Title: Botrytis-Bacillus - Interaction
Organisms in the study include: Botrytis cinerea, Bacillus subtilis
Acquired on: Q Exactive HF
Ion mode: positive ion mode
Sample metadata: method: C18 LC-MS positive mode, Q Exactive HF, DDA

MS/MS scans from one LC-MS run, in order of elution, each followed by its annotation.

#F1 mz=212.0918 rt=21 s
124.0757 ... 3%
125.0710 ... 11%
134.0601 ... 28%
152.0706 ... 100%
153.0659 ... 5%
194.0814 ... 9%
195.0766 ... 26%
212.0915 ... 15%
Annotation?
Main product ions: 152.0706 C8H10NO2+, 134.0601 C8H8NO+. Ion C10H14NO4+, likely [M+H]+ of C10H13NO4; structure open. (p = 0.99).
Ranked candidates for C10H13NO4 [M+H]+: CC(=O)OCc1c(CO)cnc(C)c1O 0.08; CC(=O)OCc1cnc(C)c(O)c1CO (in silico) 0.03; something else 0.89

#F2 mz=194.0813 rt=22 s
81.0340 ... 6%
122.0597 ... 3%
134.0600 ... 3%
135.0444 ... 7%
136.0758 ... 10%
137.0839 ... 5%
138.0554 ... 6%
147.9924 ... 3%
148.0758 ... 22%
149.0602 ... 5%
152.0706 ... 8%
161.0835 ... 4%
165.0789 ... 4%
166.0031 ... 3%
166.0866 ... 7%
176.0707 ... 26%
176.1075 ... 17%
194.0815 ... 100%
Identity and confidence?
Fragments: 176.0707 C10H10NO2+, 152.0706 C8H10NO2+, 148.0758 C9H10NO+, 136.0758 C8H10NO+. The ion is C10H12NO3+. (p = 0.99)

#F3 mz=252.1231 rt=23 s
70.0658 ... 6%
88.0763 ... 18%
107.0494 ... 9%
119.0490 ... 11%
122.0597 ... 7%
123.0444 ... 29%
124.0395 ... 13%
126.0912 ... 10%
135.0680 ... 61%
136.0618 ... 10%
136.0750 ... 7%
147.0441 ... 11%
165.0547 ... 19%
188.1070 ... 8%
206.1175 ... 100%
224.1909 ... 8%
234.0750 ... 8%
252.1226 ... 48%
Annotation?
Fragments: 206.1175 C12H16NO2+, 165.0547 C9H9O3+, 123.0444 C7H7O2+. The ion is C13H18NO4+. (p = 1.00)

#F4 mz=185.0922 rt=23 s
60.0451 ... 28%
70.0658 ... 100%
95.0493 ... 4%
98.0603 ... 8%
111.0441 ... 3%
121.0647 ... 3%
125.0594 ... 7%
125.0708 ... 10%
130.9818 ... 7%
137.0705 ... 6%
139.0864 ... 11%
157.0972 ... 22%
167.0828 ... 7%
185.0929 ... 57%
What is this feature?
Main product ions: 157.0972 C7H13N2O2+, 70.0658 C4H8N+, 60.0451 C2H6NO+. The ion is C8H13N2O3+. Class: Carboxylic acids and derivatives. (p = 1.00)

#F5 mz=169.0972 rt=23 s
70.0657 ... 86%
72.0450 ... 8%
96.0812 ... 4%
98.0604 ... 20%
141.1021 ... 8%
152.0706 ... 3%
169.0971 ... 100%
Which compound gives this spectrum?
Fragments: 98.0604 C5H8NO+, 70.0657 C4H8N+. The ion is C8H13N2O2+. Class: Carboxylic acids and derivatives. Possibly formed in the source. (p = 1.00)

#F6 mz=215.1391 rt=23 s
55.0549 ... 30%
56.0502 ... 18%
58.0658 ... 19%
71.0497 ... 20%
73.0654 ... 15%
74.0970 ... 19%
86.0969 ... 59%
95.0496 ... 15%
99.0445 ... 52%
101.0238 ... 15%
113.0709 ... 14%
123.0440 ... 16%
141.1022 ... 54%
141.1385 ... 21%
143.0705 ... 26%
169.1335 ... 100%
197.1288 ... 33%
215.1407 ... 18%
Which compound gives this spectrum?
Assigned ions: 169.1335 C9H17N2O+, 141.1022 C7H13N2O+, 99.0445 C5H7O2+, 86.0969 C5H12N+. Ion C10H19N2O3+, likely [M+H]+ of C10H18N2O3; structure open. (p = 0.91).
Ranked candidates for C10H18N2O3 [M+H]+: CC(C)CC1NC(=O)C(C(C)O)NC1=O 0.20; 3-butan-2-yl-6-(1-hydroxyethyl)piperazine-2,5-dione, CCC(C)C1NC(=O)C(C(C)O)NC1=O (in silico) 0.08; something else 0.72

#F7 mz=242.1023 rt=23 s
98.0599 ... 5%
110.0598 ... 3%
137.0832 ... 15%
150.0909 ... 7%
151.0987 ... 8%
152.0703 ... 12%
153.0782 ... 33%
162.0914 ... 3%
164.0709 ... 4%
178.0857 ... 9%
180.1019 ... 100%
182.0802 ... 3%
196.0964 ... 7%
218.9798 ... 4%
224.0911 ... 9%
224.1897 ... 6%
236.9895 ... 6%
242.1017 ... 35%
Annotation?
Main product ions: 196.0964 C10H14NO3+, 180.1019 C10H14NO2+, 178.0857 C10H12NO2+, 152.0703 C8H10NO2+, 150.0909 C9H12NO+, 98.0599 C5H8NO+. Ion C11H16NO5+, likely [M+H]+ of C11H15NO5; structure open. (p = 0.91).
Ranked candidates for C11H15NO5 [M+H]+: Cc1ncc(COC(=O)C(C)O)c(CO)c1O 0.10; COc1ncc(C(O)C(O)CC(=O)O)cc1C 0.04; Cc1ncc(CC(C)(O)C(=O)O)c(CO)c1O (in silico) 0.04; something else 0.82

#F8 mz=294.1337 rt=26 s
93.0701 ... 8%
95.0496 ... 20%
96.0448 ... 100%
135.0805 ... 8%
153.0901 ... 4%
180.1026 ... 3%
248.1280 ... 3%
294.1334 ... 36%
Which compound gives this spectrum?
Fragments: 135.0805 C9H11O+, 96.0448 C5H6NO+, 95.0496 C6H7O+, 93.0701 C7H9+. The ion is C15H20NO5+. (p = 1.00)

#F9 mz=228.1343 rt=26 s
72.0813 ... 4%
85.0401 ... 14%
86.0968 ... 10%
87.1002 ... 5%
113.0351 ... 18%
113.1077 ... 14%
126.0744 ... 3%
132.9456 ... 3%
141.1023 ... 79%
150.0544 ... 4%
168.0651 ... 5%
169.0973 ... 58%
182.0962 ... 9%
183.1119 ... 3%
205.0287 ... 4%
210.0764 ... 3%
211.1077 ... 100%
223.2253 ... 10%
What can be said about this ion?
Fragment formulas: 211.1077 C10H15N2O3+, 169.0973 C8H13N2O2+, 141.1023 C7H13N2O+. Ion C10H18N3O3+, likely [M+H]+ of C10H17N3O3; structure open. (p = 0.88).
Ranked candidates for C10H17N3O3 [M+H]+: Cordycedipeptide A, CCC(C)C1NC(=O)C(CC(N)=O)NC1=O 0.39; CC(C)CC1NC(=O)C(CC(N)=O)NC1=O 0.20; something else 0.41

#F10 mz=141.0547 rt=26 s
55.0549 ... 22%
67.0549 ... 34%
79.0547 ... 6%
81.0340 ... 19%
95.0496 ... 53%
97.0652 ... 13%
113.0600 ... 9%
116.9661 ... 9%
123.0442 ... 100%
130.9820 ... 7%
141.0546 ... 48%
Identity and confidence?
Peaks explained: 123.0442 C7H7O2+, 95.0496 C6H7O+, 67.0549 C5H7+. Level 3: related to the [M+H]+ ion of 4-Hydroxybenzoic acid, O=C(O)c1ccc(O)cc1, with +H2 (+2.0157 Da). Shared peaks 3, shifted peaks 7. Ion C7H9O3+, neutral C7H8O3. Most simply two more hydrogens (a reduced form), position undetermined. The formula is firmer than the structure.

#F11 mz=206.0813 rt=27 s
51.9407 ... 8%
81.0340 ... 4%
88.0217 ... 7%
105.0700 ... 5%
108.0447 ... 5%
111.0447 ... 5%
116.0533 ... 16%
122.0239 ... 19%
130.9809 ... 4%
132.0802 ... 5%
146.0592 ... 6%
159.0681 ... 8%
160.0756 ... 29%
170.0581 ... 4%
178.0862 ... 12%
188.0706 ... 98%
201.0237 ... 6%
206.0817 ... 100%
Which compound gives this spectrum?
Assigned ions: 188.0706 C11H10NO2+, 160.0756 C10H10NO+. Ion C11H12NO3+, likely [M+H]+ of C11H11NO3; structure open. (p = 0.88).
Ranked candidates for C11H11NO3 [M+H]+: C#CCCC(=O)Nc1c(O)cccc1O (in silico) 0.14; 3-[(4-hydroxyanilino)methylidene]oxolan-2-one, O=C1OCCC1=CNc1ccc(O)cc1 0.05; something else 0.81

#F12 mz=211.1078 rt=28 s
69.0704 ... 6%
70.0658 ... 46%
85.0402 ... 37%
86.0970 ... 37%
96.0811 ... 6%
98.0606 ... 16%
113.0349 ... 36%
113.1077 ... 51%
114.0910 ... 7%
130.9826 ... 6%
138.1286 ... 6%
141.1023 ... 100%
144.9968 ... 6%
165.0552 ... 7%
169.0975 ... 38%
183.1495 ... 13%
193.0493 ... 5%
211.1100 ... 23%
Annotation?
Fragments: 169.0975 C8H13N2O2+, 141.1023 C7H13N2O+, 113.1077 C6H13N2+, 86.0970 C5H12N+, 85.0402 C3H5N2O+, 70.0658 C4H8N+. The ion is C10H15N2O3+. (p = 0.99)

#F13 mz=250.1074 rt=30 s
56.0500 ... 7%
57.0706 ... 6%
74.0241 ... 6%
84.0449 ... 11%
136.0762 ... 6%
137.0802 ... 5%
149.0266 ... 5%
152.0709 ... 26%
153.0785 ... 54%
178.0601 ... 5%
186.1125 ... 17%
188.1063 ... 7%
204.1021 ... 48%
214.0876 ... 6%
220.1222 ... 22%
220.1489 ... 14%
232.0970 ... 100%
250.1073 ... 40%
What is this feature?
Fragments: 232.0970 C13H14NO3+, 214.0876 C13H12NO2+, 204.1021 C12H14NO2+, 152.0709 C8H10NO2+, 84.0449 C4H6NO+, 56.0500 C3H6N+. Ion C13H16NO4+, likely [M+H]+ of C13H15NO4; structure open. (p = 0.73)

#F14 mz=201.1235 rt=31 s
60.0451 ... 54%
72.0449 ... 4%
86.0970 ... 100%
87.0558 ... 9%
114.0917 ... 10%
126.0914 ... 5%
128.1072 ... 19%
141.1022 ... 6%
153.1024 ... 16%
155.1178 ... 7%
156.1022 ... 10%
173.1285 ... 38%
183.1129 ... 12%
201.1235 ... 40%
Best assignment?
Main product ions: 173.1285 C8H17N2O2+, 128.1072 C7H14NO+, 86.0970 C5H12N+, 60.0451 C2H6NO+. The ion is C9H17N2O3+. (p = 1.00)

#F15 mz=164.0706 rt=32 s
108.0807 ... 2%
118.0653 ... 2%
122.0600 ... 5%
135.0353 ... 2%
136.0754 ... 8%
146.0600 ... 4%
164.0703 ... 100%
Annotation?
Fragment formulas: 146.0600 C9H8NO+, 136.0754 C8H10NO+, 122.0600 C7H8NO+. The ion is C9H10NO2+. (p = 1.00)

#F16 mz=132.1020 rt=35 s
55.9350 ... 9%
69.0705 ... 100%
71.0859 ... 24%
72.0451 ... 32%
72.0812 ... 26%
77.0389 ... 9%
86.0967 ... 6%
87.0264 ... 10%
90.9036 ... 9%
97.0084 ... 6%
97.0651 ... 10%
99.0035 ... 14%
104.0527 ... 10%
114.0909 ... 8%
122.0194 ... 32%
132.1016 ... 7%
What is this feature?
Fragment formulas: 72.0451 C3H6NO+, 69.0705 C5H9+. Ion C6H14NO2+, likely [M+H]+ of C6H13NO2; structure open. (p = 0.95).
Ranked candidates for C6H13NO2 [M+H]+: 2-hydroxy-4-methylpentanamide, CC(C)CC(O)C(N)=O 0.07; 2-hydroxy-3-methylpentanamide, CCC(C)C(O)C(N)=O 0.05; 2-hydroxyhexanamide, CCCCC(O)C(N)=O 0.04; something else 0.84

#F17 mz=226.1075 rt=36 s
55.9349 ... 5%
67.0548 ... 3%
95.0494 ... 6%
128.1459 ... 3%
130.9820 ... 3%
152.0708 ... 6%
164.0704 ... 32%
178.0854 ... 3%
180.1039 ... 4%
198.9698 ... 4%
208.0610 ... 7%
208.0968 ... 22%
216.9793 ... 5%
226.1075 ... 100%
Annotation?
Fragment formulas: 208.0968 C11H14NO3+, 164.0704 C9H10NO2+, 152.0708 C8H10NO2+. The ion is C11H16NO4+. (p = 0.97).
Ranked candidates for C11H15NO4 [M+H]+: N-[4-(2,3-dihydroxypropoxy)phenyl]acetamide, CC(=O)Nc1ccc(OCC(O)CO)cc1 0.11; CC(=O)Nc1ccc(O)c(CC(O)CO)c1 (in silico) 0.03; something else 0.86

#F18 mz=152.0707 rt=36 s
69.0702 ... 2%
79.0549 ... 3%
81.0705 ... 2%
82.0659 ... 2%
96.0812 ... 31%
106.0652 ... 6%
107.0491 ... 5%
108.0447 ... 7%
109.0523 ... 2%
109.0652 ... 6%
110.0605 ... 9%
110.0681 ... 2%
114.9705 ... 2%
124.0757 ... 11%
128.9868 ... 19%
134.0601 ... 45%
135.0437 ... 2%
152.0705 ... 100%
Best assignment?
Peaks explained: 134.0601 C8H8NO+, 124.0757 C7H10NO+, 110.0605 C6H8NO+, 109.0652 C7H9O+, 108.0447 C6H6NO+, 96.0812 C6H10N+. The ion is C8H10NO2+. (p = 1.00).
Ranked candidates for C8H9NO2 [M+H]+: Acetaminophen, CC(=O)Nc1ccc(O)cc1 0.10; Mandelamide, NC(=O)C(O)c1ccccc1 0.06; 4-Hydroxyphenylacetamide, NC(=O)Cc1ccc(O)cc1 0.04; something else 0.80

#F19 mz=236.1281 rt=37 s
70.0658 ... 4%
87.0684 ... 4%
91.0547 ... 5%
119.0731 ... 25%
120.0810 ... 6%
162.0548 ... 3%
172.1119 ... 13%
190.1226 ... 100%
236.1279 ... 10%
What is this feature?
Fragments: 190.1226 C12H16NO+, 172.1119 C12H14N+, 120.0810 C8H10N+, 91.0547 C7H7+, 70.0658 C4H8N+. Ion C13H18NO3+, likely [M+H]+ of C13H17NO3; structure open. (p = 0.98).
Ranked candidates for C13H17NO3 [M+H]+: CC(=O)C(C)NC(Cc1ccccc1)C(=O)O (in silico) 0.19; something else 0.81

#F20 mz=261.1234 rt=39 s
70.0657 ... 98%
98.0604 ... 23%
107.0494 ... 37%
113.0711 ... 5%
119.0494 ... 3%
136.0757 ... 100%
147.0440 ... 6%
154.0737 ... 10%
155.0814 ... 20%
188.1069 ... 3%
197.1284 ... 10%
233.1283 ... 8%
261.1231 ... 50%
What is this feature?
Characteristic ions: 136.0757 tyrosine immonium, 70.0657 pyrrolinium (proline/pyrrolidine immonium). Putatively cyclo(tyrosyl-prolyl) (C14H16N2O3, [M+H]+): O=C1C(Cc2ccc(O)cc2)N=C(O)C2CCCN12

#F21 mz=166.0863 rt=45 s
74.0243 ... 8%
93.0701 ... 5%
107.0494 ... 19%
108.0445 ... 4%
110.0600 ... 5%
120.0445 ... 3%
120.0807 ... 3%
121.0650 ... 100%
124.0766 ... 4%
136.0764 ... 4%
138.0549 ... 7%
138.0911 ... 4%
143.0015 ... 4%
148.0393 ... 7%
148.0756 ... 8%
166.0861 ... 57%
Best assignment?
Fragments: 148.0756 C9H10NO+, 121.0650 C8H9O+, 107.0494 C7H7O+, 74.0243 C2H4NO2+. The ion is C9H12NO2+. (p = 1.00)

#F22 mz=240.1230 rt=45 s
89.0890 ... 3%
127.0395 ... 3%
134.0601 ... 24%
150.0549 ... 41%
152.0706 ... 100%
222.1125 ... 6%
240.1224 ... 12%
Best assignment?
Assigned ions: 152.0706 C8H10NO2+, 150.0549 C8H8NO2+, 134.0601 C8H8NO+. Ion C12H18NO4+, likely [M+H]+ of C12H17NO4; structure open. Class: Pyridines and derivatives. (p = 0.99).
Ranked candidates for C12H17NO4 [M+H]+: CCCC(=O)OCc1cnc(C)c(O)c1CO (in silico) 0.14; CCCC(=O)OCc1c(CO)cnc(C)c1O (in silico) 0.03; something else 0.83

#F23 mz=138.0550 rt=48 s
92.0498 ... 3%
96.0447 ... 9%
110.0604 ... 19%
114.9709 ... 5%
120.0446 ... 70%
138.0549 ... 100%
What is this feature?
Fragments: 120.0446 C7H6NO+, 110.0604 C6H8NO+. The ion is C7H8NO2+. (p = 1.00)

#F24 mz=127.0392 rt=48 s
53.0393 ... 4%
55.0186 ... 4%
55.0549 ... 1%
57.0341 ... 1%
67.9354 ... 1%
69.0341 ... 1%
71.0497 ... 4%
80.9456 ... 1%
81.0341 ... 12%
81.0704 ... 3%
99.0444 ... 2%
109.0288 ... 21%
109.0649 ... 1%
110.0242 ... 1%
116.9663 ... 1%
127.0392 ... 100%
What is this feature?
Fragments: 109.0288 C6H5O2+, 81.0341 C5H5O+, 71.0497 C4H7O+. The ion is C6H7O3+. (p = 1.00)

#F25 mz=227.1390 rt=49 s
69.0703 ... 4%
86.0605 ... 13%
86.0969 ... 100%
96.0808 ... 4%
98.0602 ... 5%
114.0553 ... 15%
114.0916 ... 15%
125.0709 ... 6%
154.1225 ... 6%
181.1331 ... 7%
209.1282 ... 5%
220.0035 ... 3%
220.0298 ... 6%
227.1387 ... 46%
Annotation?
Assigned ions: 114.0916 C6H12NO+, 114.0553 C5H8NO2+, 86.0969 C5H12N+. Ion C11H19N2O3+, likely [M+H]+ of C11H18N2O3; structure open. (p = 0.83).
Ranked candidates for C11H18N2O3 [M+H]+: cyclo(L-Leu-L-4-Hyp), CC(C)CC1NC(=O)C2CC(O)CN2C1=O 0.15; CC(C)CC1NC(=O)C2C(O)CCN2C1=O 0.11; CCC(C)C1NC(=O)C2CC(O)CN2C1=O 0.06; CCC(C)C1NC(=O)C2C(O)CCN2C1=O 0.04; CC(C)CC1N=C(O)C2CCC(O)N2C1=O 0.03; something else 0.61

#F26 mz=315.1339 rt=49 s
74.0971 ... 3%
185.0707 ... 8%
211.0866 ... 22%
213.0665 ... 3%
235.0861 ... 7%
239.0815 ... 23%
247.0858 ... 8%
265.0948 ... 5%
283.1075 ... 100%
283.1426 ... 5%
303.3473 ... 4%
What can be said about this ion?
Fragment formulas: 283.1075 C16H15N2O3+, 239.0815 C14H11N2O2+, 211.0866 C13H11N2O+. Ion C17H19N2O4+, likely [M+H]+ of C17H18N2O4; structure open. (p = 0.98).
Ranked candidates for C17H18N2O4 [M+H]+: COC(CC(=O)c1nccc2c1[nH]c1ccccc12)C(O)CO (in silico) 0.18; something else 0.82

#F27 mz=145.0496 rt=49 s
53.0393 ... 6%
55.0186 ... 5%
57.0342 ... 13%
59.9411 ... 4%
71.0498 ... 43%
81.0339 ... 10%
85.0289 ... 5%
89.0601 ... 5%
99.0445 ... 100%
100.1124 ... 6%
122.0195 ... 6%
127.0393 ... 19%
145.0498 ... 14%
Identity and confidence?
The ion is C6H9O4+. Possibly formed in the source. (p = 1.00)

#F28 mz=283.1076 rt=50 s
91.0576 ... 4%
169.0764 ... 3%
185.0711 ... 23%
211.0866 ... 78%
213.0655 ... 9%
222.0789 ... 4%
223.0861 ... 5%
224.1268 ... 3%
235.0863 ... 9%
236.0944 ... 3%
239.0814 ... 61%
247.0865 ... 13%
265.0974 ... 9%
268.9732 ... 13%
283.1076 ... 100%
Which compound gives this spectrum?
The ion is C16H15N2O3+. (p = 1.00)

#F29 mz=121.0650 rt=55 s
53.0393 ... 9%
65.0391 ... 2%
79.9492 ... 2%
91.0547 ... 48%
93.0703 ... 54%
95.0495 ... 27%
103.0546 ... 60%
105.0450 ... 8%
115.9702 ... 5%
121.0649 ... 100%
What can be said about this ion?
Fragment formulas: 103.0546 C8H7+, 95.0495 C6H7O+, 93.0703 C7H9+, 91.0547 C7H7+. The ion is C8H9O+. (p = 1.00)
